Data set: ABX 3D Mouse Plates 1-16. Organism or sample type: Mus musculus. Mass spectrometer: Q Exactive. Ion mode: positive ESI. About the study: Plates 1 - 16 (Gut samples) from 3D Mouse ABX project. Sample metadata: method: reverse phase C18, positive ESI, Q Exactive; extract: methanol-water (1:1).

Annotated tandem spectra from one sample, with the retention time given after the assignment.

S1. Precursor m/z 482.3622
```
60.0811|0.055 <C3H10N+>
62.0606|0.078
86.0966|0.121 <C5H12N+>
104.1071|1.000 <C5H14NO+>
105.1105|0.046
124.9999|0.085 <C2H6O4P+>
184.0734|0.169 <C5H15NO4P+>
309.2976|0.042
339.2901|0.041
340.2930|0.244
341.2974|0.060
482.3601|0.113 <C24H53NO6P+ (precursor)>
```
Tentative: LPC O-16:0 (C24H52NO6P, [M+H]+). The spectrum gives chain length, not branching or attachment site. RT 6.3 min.

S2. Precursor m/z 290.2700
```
56.0501|0.062 <C3H6N+>
57.0704|0.057 <C4H9+>
58.0657|0.059 <C3H8N+>
71.0858|0.030 <C5H11+>
74.0604|0.105 <C3H8NO+>
88.0758|0.100 <C4H10NO+>
118.0863|0.053 <C5H12NO2+>
122.0813|0.093 <C4H12NO3+>
242.2480|0.462 <C15H32NO+ (loss of CH4O2)>
243.2518|0.032
272.2584|0.035 <C16H34NO2+ (loss of H2O)>
290.2689|1.000 <C16H36NO3+ (precursor)>
```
C16H36NO3+; most likely C16H35NO3 as [M+H]+. No structure assigned. (p = 0.90). RT 5.0 min.
Structure candidates for C16H35NO3 [M+H]+, most likely first: N,N-bis(2-hydroxyethyl)dodecan-1-amine oxide, CCCCCCCCCCCC[N+]([O-])(CCO)CCO: 49%; something else: 51%

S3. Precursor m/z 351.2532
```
67.0546|0.119 <C5H7+>
71.0859|0.532 <C5H11+>
79.0546|0.266 <C6H7+>
81.0700|0.251 <C6H9+>
91.0541|0.124 <C7H7+>
93.0701|0.364 <C7H9+>
95.0856|0.293 <C7H11+>
99.0806|0.341 <C6H11O+>
105.0700|0.120 <C8H9+>
107.0856|0.275 <C8H11+>
109.1013|0.232 <C8H13+>
121.1015|0.240 <C9H13+>
135.1170|0.376 <C10H15+>
149.1336|0.112 <C11H17+>
151.1116|0.133 <C10H15O+>
179.1432|1.000 <C12H19O+>
277.2163|0.268 <C18H29O2+ (loss of C3H6O2)>
351.2533|0.253 <C21H35O4+ (precursor)>
```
The ion is C21H35O4+. (p = 1.00). RT 5.9 min.

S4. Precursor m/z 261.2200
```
67.0546|0.323 <C5H7+>
79.0544|0.370 <C6H7+>
81.0699|0.393 <C6H9+>
93.0700|0.712 <C7H9+>
95.0856|0.304 <C7H11+>
105.0699|0.089 <C8H9+>
107.0856|0.617 <C8H11+>
121.1013|0.413 <C9H13+>
131.0860|0.300 <C10H11+>
135.1170|0.383 <C10H15+>
145.1013|0.118 <C11H13+>
147.1173|0.120 <C11H15+>
149.1322|0.275 <C11H17+>
159.1174|0.092 <C12H15+>
163.1486|0.236 <C12H19+ (loss of C6H10O)>
173.1326|0.095 <C13H17+ (loss of C5H12O)>
243.2114|0.458 <C18H27+ (loss of H2O)>
261.2218|1.000 <C18H29O+ (precursor)>
```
The ion is C18H29O+. (p = 1.00). RT 5.8 min.

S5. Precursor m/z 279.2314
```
55.0547|0.056 <C4H7+>
67.0546|0.726 <C5H7+>
69.0701|0.069 <C5H9+>
79.0546|0.075 <C6H7+>
81.0701|1.000 <C6H9+>
83.0856|0.078 <C6H11+>
93.0700|0.116 <C7H9+>
95.0856|0.994 <C7H11+>
107.0857|0.106 <C8H11+>
109.1013|0.412 <C8H13+>
121.1012|0.113 <C9H13+>
123.1168|0.298 <C9H15+>
131.0855|0.082 <C10H11+>
135.1166|0.058 <C10H15+>
137.1326|0.175 <C10H17+>
149.1325|0.072 <C11H17+>
173.1329|0.125
279.2316|0.365 <C18H31O2+ (precursor)>
```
The ion is C18H31O2+. (p = 1.00). RT 6.2 min.

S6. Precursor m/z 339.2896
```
55.0548|0.294 <C4H7+>
57.0340|0.241 <C3H5O+>
57.0704|0.231 <C4H9+>
67.0546|0.295 <C5H7+>
69.0702|0.772 <C5H9+>
71.0859|0.138 <C5H11+>
79.0545|0.123 <C6H7+>
81.0700|0.425 <C6H9+>
83.0857|0.506 <C6H11+>
93.0700|0.214 <C7H9+>
95.0855|0.458 <C7H11+>
97.1013|0.324 <C7H13+>
107.0855|0.161 <C8H11+>
109.1013|0.195 <C8H13+>
111.1165|0.120 <C8H15+>
121.1011|0.299 <C9H13+>
135.1171|0.217 <C10H15+>
339.2899|1.000 <C21H39O3+ (precursor)>
```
C21H39O3+; most likely C21H40O4 as [M+H-H2O]+. No structure assigned. (p = 0.98). RT 6.2 min.

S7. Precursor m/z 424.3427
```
60.0813|0.153 <C3H10N+>
83.0857|0.046 <C6H11+>
85.0286|1.000 <C4H5O2+>
144.1018|0.043 <C7H14NO2+>
424.3436|0.407 <C25H46NO4+ (precursor)>
```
The ion is C25H46NO4+. Class: Fatty Acyls. (p = 1.00). RT 6.3 min.

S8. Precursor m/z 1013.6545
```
86.0967|0.135 <C5H12N+>
104.1071|1.000 <C5H14NO+>
146.9820|0.117 <C2H5NaO4P+>
313.2736|0.046
459.2487|0.295
518.3218|0.224
```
The ion is C48H100N2NaO14P2+. (p = 0.99). RT 6.2 min.

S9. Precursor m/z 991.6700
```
86.0967|0.181 <C5H12N+>
104.1071|0.937 <C5H14NO+>
184.0735|1.000 <C5H15NO4P+>
478.3290|0.072 <C24H49NO6P+>
496.3396|0.411 <C24H51NO7P+>
```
The ion is C48H101N2O14P2+. Class: Glycerophospholipids. (p = 0.98). RT 6.2 min.

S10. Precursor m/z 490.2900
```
86.0966|0.197 <C5H12N+>
104.1070|1.000 <C5H14NO+>
146.9818|0.248 <C2H5NaO4P+>
285.2409|0.160
431.2173|0.427 <C19H37NaO7P+ (loss of C3H9N)>
490.2888|0.041 <C22H46NNaO7P+ (precursor)>
```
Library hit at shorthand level: LPC 14:0 | C22H46NO7P | [M+Na]+. RT 5.5 min.

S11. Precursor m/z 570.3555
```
60.0812|0.042 <C3H10N+>
86.0965|0.210 <C5H12N+>
104.1071|0.631 <C5H14NO+>
125.0002|0.065 <C2H6O4P+>
184.0735|1.000 <C5H15NO4P+>
```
[M+H]+ of LPC 22:5, C30H52NO7P (rule-based lipid annotation). RT 6.1 min.

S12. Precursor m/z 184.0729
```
60.0813|0.094 <C3H10N+>
86.0966|0.728 <C5H12N+ (loss of H3PO4)>
105.0336|0.066
118.9675|0.049
125.0000|0.483 <C2H6O4P+ (loss of C3H9N)>
184.0736|1.000 <C5H15NO4P+ (precursor)>
```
The ion is C5H15NO4P+. (p = 1.00). RT 6.0 min.

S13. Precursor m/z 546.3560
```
60.0813|0.058 <C3H10N+>
86.0966|0.180 <C5H12N+>
104.1070|0.600 <C5H14NO+>
125.0001|0.079 <C2H6O4P+>
184.0735|1.000 <C5H15NO4P+>
185.0769|0.044
546.3546|0.043 <C28H53NO7P+ (precursor)>
```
lysophosphatidylcholine; LPC 20:3; C28H52NO7P; [M+H]+. RT 6.2 min.

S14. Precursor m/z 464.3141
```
58.0657|0.047 <C3H8N+>
67.0546|0.070 <C5H7+>
69.0703|0.065 <C5H9+>
70.0656|0.053 <C4H8N+>
81.0702|0.101 <C6H9+>
83.0855|0.042 <C6H11+>
84.0810|0.135 <C5H10N+>
95.0857|0.123 <C7H11+>
98.9843|0.050 <H4O4P+>
109.1014|0.054 <C8H13+>
155.0110|0.057 <C3H8O5P+>
292.3000|1.000 <C20H38N+>
293.3031|0.114
310.3105|0.608 <C20H40NO+>
311.3136|0.072
390.2775|0.081 <C20H41NO4P+ (loss of C3H6O2)>
446.3048|0.211 <C23H45NO5P+ (loss of H2O)>
464.3147|0.224 <C23H47NO6P+ (precursor)>
```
C23H47NO6P+; most likely C23H46NO6P as [M+H]+. No structure assigned. (p = 0.98). RT 6.4 min.
Structure candidates for C23H46NO6P [M+H]+, most likely first: CCCCCC=CCC=CCCCCCCCCNCCOP(=O)(O)OCC(O)CO (in silico): 13%; something else: 87%

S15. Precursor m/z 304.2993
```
58.0656|0.189 <C3H8N+>
91.0543|0.654 <C7H7+>
184.0736|0.050
212.2375|0.301 <C14H30N+ (loss of C7H8)>
304.2996|1.000 <C21H38N+ (precursor)>
```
Benzododecinium, CCCCCCCCCCCC[N+](C)(C)Cc1ccccc1 or a close isomer (C21H38N, [M]+). (p = 0.96). RT 6.0 min.
Structure candidates for C21H38N [M]+, most likely first: Benzododecinium, CCCCCCCCCCCC[N+](C)(C)Cc1ccccc1: 96%; something else: 4%

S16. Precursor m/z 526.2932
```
57.0339|0.055 <C3H5O+>
67.0547|0.358 <C5H7+>
79.0544|0.318 <C6H7+>
81.0703|0.207 <C6H9+>
91.0543|0.323 <C7H7+>
93.0700|0.376 <C7H9+>
95.0854|0.172 <C7H11+>
105.0702|0.196 <C8H9+>
107.0858|0.177 <C8H11+>
117.0701|0.062 <C9H9+>
119.0858|0.194 <C9H11+>
121.1014|0.051 <C9H13+>
131.0856|0.134 <C10H11+>
133.1015|0.049 <C10H13+>
145.1009|0.126 <C11H13+>
385.2741|1.000 <C25H37O3+>
386.2794|0.058
407.4314|0.041
```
Lipid: LPE 22:6 (C27H44NO7P, [M+H]+). The chain is known only by its carbons and double bonds. RT 5.9 min.

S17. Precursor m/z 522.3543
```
86.0966|0.145 <C5H12N+>
104.1070|0.107 <C5H14NO+>
124.9998|0.055 <C2H6O4P+>
184.0735|1.000 <C5H15NO4P+>
185.0770|0.048
```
[M+H]+ of LPC 18:1, C26H52NO7P (rule-based lipid annotation). RT 6.2 min.

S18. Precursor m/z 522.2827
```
55.0373|0.048
56.9029|0.049
57.0341|0.088 <C3H5O+>
67.0547|0.085 <C5H7+>
69.0703|0.097 <C5H9+>
81.0701|0.249 <C6H9+>
83.0857|0.069 <C6H11+>
89.0984|0.045
93.0702|0.061 <C7H9+>
95.0859|0.217 <C7H11+>
109.1007|0.067 <C8H13+>
337.2734|1.000 <C21H37O3+>
338.2788|0.102
429.7144|0.059
```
The ion is C24H45NO9P+. Class: Glycerophospholipids. (p = 0.96). RT 5.8 min.

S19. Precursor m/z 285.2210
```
51.0488|0.042
57.0702|0.045 <C4H9+>
129.0699|0.233 <C10H9+>
131.0856|0.229 <C10H11+>
145.1016|0.065 <C11H13+>
155.0695|0.049
157.1013|0.047 <C12H13+>
169.1006|0.057 <C13H13+>
183.1171|0.066 <C14H15+>
197.1328|0.054 <C15H17+ (loss of C5H12O)>
201.1291|0.112
241.1951|0.061 <C18H25+ (loss of C2H4O)>
248.7609|0.048
267.2112|0.298 <C20H27+ (loss of H2O)>
285.2212|1.000 <C20H29O+ (precursor)>
```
The ion is C20H29O+. (p = 0.99). RT 6.4 min.

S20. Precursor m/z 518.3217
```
86.0966|0.179 <C5H12N+>
104.1071|1.000 <C5H14NO+>
146.9819|0.187 <C2H5NaO4P+>
313.2737|0.085 <C19H37O3+>
459.2487|0.369 <C21H41NaO7P+ (loss of C3H9N)>
518.3230|0.070 <C24H50NNaO7P+ (precursor)>
```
LPC 16:0, C24H50NO7P, [M+Na]+ (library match). Branching and the place of the chain on the backbone are not determined. RT 6.2 min.

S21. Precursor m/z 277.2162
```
55.0547|0.104 <C4H7+>
67.0545|0.150 <C5H7+>
69.0704|0.114 <C5H9+>
71.0859|0.112 <C5H11+>
79.0545|0.244 <C6H7+>
81.0701|0.283 <C6H9+>
83.0857|0.067 <C6H11+>
93.0701|0.544 <C7H9+>
95.0856|0.246 <C7H11+>
99.0807|0.123 <C6H11O+>
107.0856|0.458 <C8H11+>
109.1014|0.066 <C8H13+>
119.0856|0.135 <C9H11+>
121.1014|0.530 <C9H13+>
133.1011|0.139 <C10H13+>
135.1169|0.770 <C10H15+>
149.1326|0.242 <C11H17+>
277.2164|1.000 <C18H29O2+ (precursor)>
```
The ion is C18H29O2+. (p = 1.00). RT 6.4 min.

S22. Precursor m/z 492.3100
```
60.0812|0.066 <C3H10N+>
86.0966|0.199 <C5H12N+>
104.1071|0.815 <C5H14NO+>
125.0002|0.072 <C2H6O4P+>
184.0735|1.000 <C5H15NO4P+>
```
Lipid: LPC 16:2 (C24H46NO7P, [M+H]+). The chain is known only by its carbons and double bonds. RT 5.5 min.

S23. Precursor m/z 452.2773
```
62.0605|0.273 <C2H8NO+>
69.0703|0.091 <C5H9+>
81.0700|0.075 <C6H9+>
83.0857|0.069 <C6H11+>
95.0855|0.066 <C7H11+>
97.1012|0.074 <C7H13+>
121.1013|0.062 <C9H13+>
155.0103|0.095 <C3H8O5P+>
280.2632|0.069 <C18H34NO+>
311.2579|1.000 <C19H35O3+>
312.2618|0.109
```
Fragments are those of a lysophosphatidylethanolamine. Mass fits LPE 16:1, C21H42NO7P, as [M+H]+. RT 5.7 min.

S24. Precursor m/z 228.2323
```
56.9234|0.039
67.0545|0.110 <C5H7+>
109.1013|0.242 <C8H13+>
144.8378|0.044
178.8778|0.046
228.2327|1.000 <C14H30NO+ (precursor)>
```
The ion is C14H30NO+. (p = 0.99). RT 4.2 min.

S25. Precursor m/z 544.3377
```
86.0966|0.178 <C5H12N+>
104.1071|1.000 <C5H14NO+>
146.9819|0.171 <C2H5NaO4P+>
184.0736|0.159
339.2918|0.058
485.2651|0.330 <C23H43NaO7P+ (loss of C3H9N)>
544.3400|0.080 <C26H52NNaO7P+ (precursor)>
```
C26H52NO7P, seen as [M+Na]+: LPC 18:1. Double-bond position and branching are not determined. RT 6.4 min.

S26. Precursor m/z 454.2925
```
57.0703|0.202 <C4H9+>
71.0858|0.214 <C5H11+>
81.0701|0.050 <C6H9+>
83.0858|0.043 <C6H11+>
85.1013|0.070 <C6H13+>
95.0855|0.137 <C7H11+>
239.2376|0.041 <C16H31O+>
313.2735|1.000 <C19H37O3+>
314.2775|0.075
```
Fragments are those of a lysophosphatidylethanolamine. Mass fits LPE 16:0, C21H44NO7P, as [M+H]+. RT 6.0 min.

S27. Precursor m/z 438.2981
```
84.0810|0.133 <C5H10N+>
155.0105|0.056 <C3H8O5P+>
266.2844|1.000 <C18H36N+>
267.2876|0.086
284.2949|0.431 <C18H38NO+>
364.2615|0.048 <C18H39NO4P+ (loss of C3H6O2)>
420.2881|0.164 <C21H43NO5P+ (loss of H2O)>
438.2986|0.145 <C21H45NO6P+ (precursor)>
```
C21H44NO6P, seen as [M+H]+: LPE O-16:1. The chain is known only by its carbons and double bonds. RT 6.3 min.

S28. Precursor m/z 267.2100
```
59.9200|0.064
62.9633|0.059
141.0700|0.094 <C11H9+>
155.0854|0.108 <C12H11+>
169.1008|0.102 <C13H13+ (loss of C7H14)>
183.1165|0.498 <C14H15+ (loss of C6H12)>
197.1329|0.090 <C15H17+ (loss of C5H10)>
220.9050|0.120
267.2104|1.000 <C20H27+ (precursor)>
```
The ion is C20H27+. (p = 0.98). RT 6.0 min.

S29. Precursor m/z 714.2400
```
55.0548|0.126 <C4H7+>
60.0449|0.085 <C2H6NO+>
70.0655|0.812 <C4H8N+>
72.0811|0.520 <C4H10N+>
74.0604|0.070 <C3H8NO+>
84.0447|0.112 <C4H6NO+>
84.0810|0.435 <C5H10N+>
86.0966|1.000 <C5H12N+>
110.0714|0.536 <C5H8N3+>
120.0809|0.347 <C8H10N+>
129.1023|0.291 <C6H13N2O+>
136.0759|0.112 <C8H10NO+>
185.1648|0.073 <C10H21N2O+>
```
The ion is best explained as C23H44N3O22+. RT 5.4 min.
